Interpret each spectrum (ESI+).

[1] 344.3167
strong (>30%): 88.0758 [C4H10NO+] 282.2785 [C18H36NO+ loss of C2H6O2] 284.2957 [C18H38NO+ loss of C2H4O2] 300.2898 [C18H38NO2+ loss of C2H4O] 344.3164 [C20H42NO3+ precursor]
medium (5-30%): 95.0856 [C7H11+] 254.2845 [C17H36N+ loss of C3H6O3] 270.2797 [C17H36NO+ loss of C3H6O2] 279.6896 279.7274 326.3080
weak (<5%): 149.9979
Call: Composition C20H42NO3+; not identified further. Retention time: 981 s.

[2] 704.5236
strong (>30%): 563.5040 [C36H67O4+]
medium (5-30%): 81.0701 [C6H9+] 83.0857 [C6H11+] 95.0855 [C7H11+] 109.1013 [C8H13+]
weak (<5%): 79.0543 85.1014 93.0702 97.1014 107.0852 121.1010 135.1161 149.1325 184.0737 239.2363 249.0397 294.2798
Call: Lipid: PE 33:1 (C38H74NO8P, [M+H]+). Retention time: 1005 s.

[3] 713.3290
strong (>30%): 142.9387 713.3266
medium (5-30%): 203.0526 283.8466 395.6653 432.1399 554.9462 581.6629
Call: Not annotated. Retention time: 987 s.

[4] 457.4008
strong (>30%): 116.0708 [C5H10NO2+] 457.4011 [C26H53N2O4+ precursor]
medium (5-30%): 158.0816 [C7H12NO3+] 380.3163 [C23H42NO3+ loss of C3H11NO] 398.3266 [C23H44NO4+ loss of C3H9N]
weak (<5%): 112.0761 [C6H10NO+] 154.8580 209.9176
Call: Composition C26H53N2O4+; not identified further. Retention time: 982 s.

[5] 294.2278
strong (>30%): 87.0443 [C4H7O2+] 115.1118 [C7H15O+] 173.1538 [C10H21O2+]
medium (5-30%): 117.0911 [C6H13O2+] 249.2063 [C13H29O4+ loss of CH3NO] 277.2015 [C14H29O5+ loss of NH3]
weak (<5%): 79.0762 146.1151 149.1841
Call: C14H32NO5+; most likely C14H28O5 as [M+NH4]+. No structure assigned. Retention time: 852 s.
Structure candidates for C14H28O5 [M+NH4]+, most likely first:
  2-[2-(2-butoxypropoxy)propoxy]propyl formate, CCCCOC(C)COC(C)COC(C)COC=O, p=9%
  CCCCOCC(C)OCC(C)OCC(C)OC=O (in silico), p=7%
  CCCCOCCCOCCCOCCCOC=O (in silico), p=3%
  2-[2-(2-butan-2-yloxypropoxy)propoxy]propyl formate, CCC(C)OC(C)COC(C)COC(C)COC=O, p=3%
  something else, p=78%

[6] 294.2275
strong (>30%): 87.0442 [C4H7O2+] 115.1118 [C7H15O+] 173.1538 [C10H21O2+]
medium (5-30%): 97.1013 [C7H13+] 101.0961 [C6H13O+] 117.0911 [C6H13O2+] 249.2055 [C13H29O4+ loss of CH3NO] 277.2003 [C14H29O5+ loss of NH3]
weak (<5%): 81.0209 167.9800 231.1963
Call: C14H32NO5+; most likely C14H28O5 as [M+NH4]+. No structure assigned. Retention time: 857 s.
Structure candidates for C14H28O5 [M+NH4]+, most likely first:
  2-[2-(2-butoxypropoxy)propoxy]propyl formate, CCCCOC(C)COC(C)COC(C)COC=O, p=9%
  CCCCOCC(C)OCC(C)OCC(C)OC=O (in silico), p=7%
  CCCCOCCCOCCCOCCCOC=O (in silico), p=3%
  2-[2-(2-butan-2-yloxypropoxy)propoxy]propyl formate, CCC(C)OC(C)COC(C)COC(C)COC=O, p=3%
  something else, p=78%

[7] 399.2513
strong (>30%): 101.0962 [C6H13O+ (*CCOCCCC)] 199.0729 [C6H16O5P+] 299.1616 [C12H28O6P+ (*OP(=O)(OCCOCCCC)OCCOCCCC)]
medium (5-30%): 83.0857 [C6H11+] 98.9843 [H4O4P+] 143.0104 [C2H8O5P+] 399.2495 [C18H40O7P+ precursor]
weak (<5%): 125.0007 [C2H6O4P+] 186.8962 283.0821
Call: [M+H]+, C18H39O7P, CCCCOCCOP(=O)(OCCOCCCC)OCCOCCCC, Tri(butoxyethyl)phosphate [level 2]. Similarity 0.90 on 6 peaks. Retention time: 1007 s.

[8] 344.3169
strong (>30%): 88.0759 [C4H10NO+] 282.2790 [C18H36NO+ loss of C2H6O2] 300.2898 [C18H38NO2+ loss of C2H4O] 344.3166 [C20H42NO3+ precursor]
medium (5-30%): 95.0858 [C7H11+] 270.2789 [C17H36NO+ loss of C3H6O2] 326.3036 327.0760
weak (<5%): 89.9254 97.1013 [C7H13+] 126.8719 252.2687 [C17H34N+ loss of C3H8O3] 264.2686 [C18H34N+ loss of C2H8O3]
Call: Composition C20H42NO3+; not identified further. Retention time: 991 s.

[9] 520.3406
strong (>30%): 104.1071 [C5H14NO+] 184.0736 [C5H15NO4P+]
medium (5-30%): 86.0967 [C5H12N+] 125.0001 [C2H6O4P+] 502.3289 [C26H49NO6P+ loss of H2O] 520.3404 [C26H51NO7P+ precursor]
Call: Lipid: LPC 18:2 (C26H50NO7P, [M+H]+). Retention time: 969 s.

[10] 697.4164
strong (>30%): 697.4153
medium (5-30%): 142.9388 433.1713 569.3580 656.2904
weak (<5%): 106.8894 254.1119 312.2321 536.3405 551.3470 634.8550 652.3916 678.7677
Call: Unknown. Retention time: 1004 s.

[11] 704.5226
strong (>30%): 563.5037 [C36H67O4+]
medium (5-30%): 81.0702 [C6H9+] 83.0858 [C6H11+] 95.0859 [C7H11+] 109.1013 [C8H13+]
weak (<5%): 85.1013 [C6H13+] 93.0702 97.1012 [C7H13+] 121.1011 135.1168 149.1327 282.2784 294.2789 386.2227 397.1035 631.2672
Call: Level 3: PE 33:1 | C38H74NO8P | [M+H]+. Retention time: 997 s.

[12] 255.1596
strong (>30%): 195.1382 [C12H19O2+ loss of C2H4O2]
medium (5-30%): 95.0859 [C7H11+] 109.1014 [C8H13+] 139.0756 [C8H11O2+] 149.1331 [C11H17+] 151.1487 [C11H19+] 255.1596 [C14H23O4+ precursor]
weak (<5%): 83.0859 93.0699 107.0858 111.0805 125.0965 135.0808 137.0965 [C9H13O+] 151.1118 153.0914 167.1432 [C11H19O+ loss of C3H4O3] 175.1484 191.1440 193.1578 217.7766 237.1473
Call: Composition C14H23O4+; not identified further. Retention time: 743 s.

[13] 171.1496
strong (>30%): 89.0712 [C3H9N2O+ loss of C6H10] 171.1494 [C9H19N2O+ precursor]
medium (5-30%): 83.0858 [C6H11+ loss of C3H8N2O] 88.9527
weak (<5%): 79.9410 106.9629 124.9738 147.9693 162.0627
Call: C9H19N2O+; most likely C9H18N2O as [M+H]+. No structure assigned. Retention time: 978 s.
Structure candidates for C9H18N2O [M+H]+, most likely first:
  2-amino-N-cyclohexylpropanamide, CC(N)C(=O)NC1CCCCC1, p=14%
  1-Cyclohexyl-3-ethylurea, CCNC(=O)NC1CCCCC1, p=6%
  something else, p=80%

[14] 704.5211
strong (>30%): 563.5039 [C36H67O4+]
medium (5-30%): 81.0702 [C6H9+] 83.0857 [C6H11+] 95.0856 [C7H11+] 97.1010 [C7H13+] 109.1013 [C8H13+]
weak (<5%): 79.0547 85.1012 [C6H13+] 89.8744 93.0698 121.1014 121.9750 123.1177 135.1168 149.1325 206.2181 239.2363 294.2784 326.3571 485.7037 548.4788
Call: PE 33:1, C38H74NO8P, [M+H]+; phosphatidylethanolamine by its class-specific fragments. Retention time: 1003 s.

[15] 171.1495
strong (>30%): 89.0711 [C3H9N2O+ loss of C6H10] 171.1494 [C9H19N2O+ precursor]
medium (5-30%): 83.0859 [C6H11+ loss of C3H8N2O] 88.9528 106.9630
weak (<5%): 99.0555 100.9479 161.0091
Call: C9H19N2O+; most likely C9H18N2O as [M+H]+. No structure assigned. Retention time: 965 s.
Structure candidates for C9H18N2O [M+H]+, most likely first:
  2-amino-N-cyclohexylpropanamide, CC(N)C(=O)NC1CCCCC1, p=8%
  2-(methylamino)-N-(1-methylcyclopentyl)acetamide, CNCC(=O)NC1(C)CCCC1, p=4%
  1-Cyclohexyl-3-ethylurea, CCNC(=O)NC1CCCCC1, p=4%
  something else, p=84%

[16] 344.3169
strong (>30%): 88.0759 [C4H10NO+] 282.2795 [C18H36NO+ loss of C2H6O2] 300.2896 [C18H38NO2+ loss of C2H4O] 344.3174 [C20H42NO3+ precursor]
medium (5-30%): 264.2695 [C18H34N+ loss of C2H8O3] 270.2803 [C17H36NO+ loss of C3H6O2] 326.3066 [C20H40NO2+ loss of H2O]
weak (<5%): 93.0695 [C7H9+] 95.0857 [C7H11+] 121.1014 [C9H13+] 185.8027
Call: Composition C20H42NO3+; not identified further. Retention time: 946 s.

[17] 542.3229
strong (>30%): 104.1071 [C5H14NO+] 483.2497 [C23H41NaO7P+ loss of C3H9N]
medium (5-30%): 86.0966 [C5H12N+] 146.9821 [C2H5NaO4P+] 542.3228 [C26H50NNaO7P+ precursor]
weak (<5%): 123.9530 270.3371 337.2715 439.2253
Call: C26H50NNaO7P+; most likely C26H50NO7P as [M+Na]+. No structure assigned. Retention time: 965 s.

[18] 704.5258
strong (>30%): 563.5043 [C36H67O4+]
medium (5-30%): 81.0702 [C6H9+] 83.0858 [C6H11+] 85.1015 [C6H13+] 95.0855 [C7H11+] 97.1015 [C7H13+] 109.1014 [C8H13+]
weak (<5%): 79.0545 93.0701 107.0855 117.1366 121.1016 123.1170 135.1165 137.1317 149.1324 165.8759 239.2370 282.2782 294.2801 313.2745 452.3081
Call: PE 33:1, C38H74NO8P, [M+H]+; phosphatidylethanolamine by its class-specific fragments. Retention time: 1014 s.

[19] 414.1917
strong (>30%): 185.1331 [C14H17+] 209.1342 211.1125 [C15H15O+] 213.1267 [C15H17O+] 237.1282 [C17H17O+] 263.1071 [C18H15O2+] 265.1224 [C18H17O2+] 336.1596 [C21H22NO3+ loss of C2H6O3] 364.1541 [C22H22NO4+ loss of CH6O2]
medium (5-30%): 157.1012 [C12H13+] 183.1167 [C14H15+] 239.1065 [C16H15O2+] 241.1218 [C16H17O2+] 243.1383 [C16H19O2+] 245.1532 [C16H21O2+] 291.1378 [C20H19O2+] 306.1483 [C20H20NO2+] 318.1490 [C21H20NO2+ loss of C2H8O4] 354.1691 [C21H24NO4+ loss of C2H4O2] 382.1659 [C22H24NO5+ loss of CH4O] 396.1810 [C23H26NO5+ loss of H2O] 414.1909 [C23H28NO6+ precursor]
Call: Composition C23H28NO6+; not identified further. Retention time: 804 s.

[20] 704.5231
strong (>30%): 563.5044 [C36H67O4+]
medium (5-30%): 83.0857 [C6H11+] 95.0857 [C7H11+] 97.1013 [C7H13+] 109.1015 [C8H13+]
weak (<5%): 76.0210 81.0702 [C6H9+] 110.9716 121.1021 144.1329 166.0126 576.3000
Call: Fragments are those of a phosphatidylethanolamine. Mass fits PE 33:1, C38H74NO8P, as [M+H]+. Retention time: 986 s.

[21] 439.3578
strong (>30%): 421.3473 [C30H45O+ loss of H2O] 439.3565 [C30H47O2+ precursor]
medium (5-30%): 83.0858 [C6H11+] 95.0855 [C7H11+] 107.0854 [C8H11+] 109.1012 [C8H13+] 121.1016 [C9H13+] 123.1167 [C9H15+] 135.1171 [C10H15+] 157.1016 [C12H13+] 159.1163 [C12H15+] 167.1431 [C11H19O+] 173.1331 [C13H17+] 183.1171 [C14H15+] 215.1795 [C16H23+] 239.1812 253.1949 [C19H25+] 267.2107 [C20H27+] 297.2209 [C21H29O+] 313.2155 [C21H29O2+] 403.3361 [C30H43+ loss of 2 H2O] 411.3628 [C29H47O+ loss of CO]
Call: Composition C30H47O2+; not identified further. Retention time: 1003 s.

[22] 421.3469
strong (>30%): 279.2104 [C21H27+] 323.2370 [C23H31O+ loss of C7H14] 421.3477 [C30H45O+ precursor]
medium (5-30%): 81.0703 [C6H9+] 83.0858 [C6H11+] 107.0855 [C8H11+] 123.1172 [C9H15+] 133.1014 [C10H13+] 135.1166 [C10H15+] 157.1015 [C12H13+] 169.1010 [C13H13+] 183.1172 [C14H15+] 197.1332 [C15H17+] 209.1332 [C16H17+] 237.1642 [C18H21+] 263.1805 [C20H23+] 267.2107 [C20H27+] 281.2262 [C21H29+] 297.2220 [C21H29O+] 337.2523 [C24H33O+ loss of C6H12] 341.2660 403.3359 [C30H43+ loss of H2O]
Call: Composition C30H45O+; not identified further. Retention time: 1004 s.

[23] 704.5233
strong (>30%): 563.5036 [C36H67O4+]
medium (5-30%): 81.0701 [C6H9+] 83.0857 [C6H11+] 95.0857 [C7H11+] 97.1013 [C7H13+] 109.1012 [C8H13+] 121.1015 [C9H13+] 135.1168 [C10H15+]
weak (<5%): 85.1013 93.0699 107.0854 123.1169 294.2789 325.2742
Call: PE 33:1, C38H74NO8P, [M+H]+; phosphatidylethanolamine by its class-specific fragments. Sum composition; the individual chains are not resolved. Retention time: 1010 s.

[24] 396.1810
strong (>30%): 263.1071 [C18H15O2+] 318.1488 [C21H20NO2+ loss of C2H6O3] 336.1595 [C21H22NO3+ loss of C2H4O2] 364.1559 [C22H22NO4+ loss of CH4O]
medium (5-30%): 154.8253 172.2101 183.1173 [C14H15+] 237.1292 265.1224 [C18H17O2+] 273.1265 [C20H17O+] 288.1390 [C20H18NO+] 316.1324 [C21H18NO2+ loss of C2H8O3] 319.1569 346.1422 [C22H20NO3+ loss of CH6O2] 352.2263 378.1700 [C23H24NO4+ loss of H2O] 396.1817 [C23H26NO5+ precursor]
weak (<5%): 126.8726
Call: Composition C23H26NO5+; not identified further. Retention time: 804 s.

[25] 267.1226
strong (>30%): 93.0699 [C7H9+] 121.0649 [C8H9O+]
medium (5-30%): 83.0493 [C5H7O+] 85.0285 [C4H5O2+] 91.0389 [C3H7O3+] 91.0544 [C7H7+] 111.0440 [C6H7O2+] 129.0546 [C6H9O3+] 147.0652 [C6H11O4+]
weak (<5%): 81.0339 105.0700 [C8H9+] 105.8762 128.9966 193.0903 226.1215
Call: Composition C14H19O5+; not identified further. Retention time: 793 s.
Structure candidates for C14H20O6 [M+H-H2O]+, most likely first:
  Cc1ccc(C2OC(CO)C(O)C(C(O)CO)O2)cc1, p=6%
  Cc1ccc(C2OCC(O)C(C(O)C(O)CO)O2)cc1, p=6%
  something else, p=88%

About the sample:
Organism or sample type: Fusarium culmorum
MS platform: Q-Exactive
Preparation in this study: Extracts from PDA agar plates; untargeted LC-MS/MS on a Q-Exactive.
Medium: PDA agar
Treatment: monoculture
Title: Fusarium - Serratia Interaction
Accession: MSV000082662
